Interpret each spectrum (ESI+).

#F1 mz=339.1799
253.107:100[C13H17O5+ (loss of C5H10O)] 167.034:78[C8H7O4+] 149.023:54[C8H5O3+] 185.045:10[C8H9O5+] 69.070:6[C5H9+] 79.054:6[C6H7+] 235.096:4
Best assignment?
Likely formula C18H26O6 ([M+H]+, ion C18H27O6+). Likely class: Benzene and substituted derivatives. Eluted at 13.9 min.
Structure candidates for C18H26O6 [M+H]+, most likely first: bis(3-hydroxy-2,2-dimethylpropyl) benzene-1,4-dicarboxylate, CC(C)(CO)COC(=O)c1ccc(C(=O)OCC(C)(C)CO)cc1, p=29%; bis(5-hydroxypentyl) benzene-1,4-dicarboxylate, O=C(OCCCCCO)c1ccc(C(=O)OCCCCCO)cc1, p=19%; other, p=52%

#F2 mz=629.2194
629.219:100[precursor] 375.141:36[C18H24NaO7+] 277.068:28[C12H14NaO6+] 541.167:12[C26H30NaO11+ (loss of C4H8O2)] 365.116:7 193.049:6[C10H9O4+] 149.023:5[C8H5O3+] 557.659:4 199.131:3 430.446:3 556.919:3 611.328:3 141.054:3[C7H9O3+] 116.872:3 317.097:3 155.141:3 387.850:3 569.517:3
What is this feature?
Likely formula C30H38O13 ([M+Na]+, ion C30H38NaO13+). Eluted at 13.4 min.

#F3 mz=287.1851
143.106:100[C8H15O2+] 97.101:71[C7H13+] 287.185:46[precursor] 125.096:38[C8H13O+] 99.080:19[C6H11O+] 81.069:7[C6H9+] 269.174:6 241.179:6[C14H25O3+ (loss of CH2O2)] 69.069:5[C5H9+] 177.068:4
What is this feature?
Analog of Gemcabene (CC(C)(CCCCOCCCCC(C)(C)C(=O)O)C(=O)O); mass difference -16.0313, -CH4. That gives C15H26O5 ([M+H]+). Treat the relationship as a lead only. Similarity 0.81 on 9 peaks. Eluted at 14.0 min.

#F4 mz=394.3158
57.033:100[C3H5O+] 157.122:94[C9H17O2+] 338.212:64 115.075:53[C6H11O2+] 99.080:50[C6H11O+] 59.049:31[C3H7O+] 174.090:29 81.069:21[C6H9+] 117.091:18[C6H13O2+] 136.111:17 188.106:16 366.277:16 282.147:10 322.047:10 355.348:10 60.006:9 279.112:9 53.942:9
What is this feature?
Likely formula C20H40O6 ([M+NH4]+, ion C20H44NO6+). Likely class: Organooxygen compounds. Eluted at 13.6 min.
Structure candidates for C20H40O6 [M+NH4]+, most likely first: C=CCOCC(C)OCC(C)OCC(C)OCC(C)OCC(C)OCC (in silico), p=8%; C=CCOC(C)COC(C)COC(C)COC(C)COC(C)COCC (in silico), p=4%; other, p=88%

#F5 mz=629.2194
375.141:100[C18H24NaO7+] 277.068:63[C12H14NaO6+] 629.220:55[precursor] 376.144:18 513.135:8[C24H26NaO11+] 278.072:7 295.117:4[C15H19O6+] 541.168:4
Annotation?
Likely formula C30H38O13 ([M+Na]+, ion C30H38NaO13+). Eluted at 14.0 min.

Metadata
Instrument: Q Exactive
Run type: blank
Dataset: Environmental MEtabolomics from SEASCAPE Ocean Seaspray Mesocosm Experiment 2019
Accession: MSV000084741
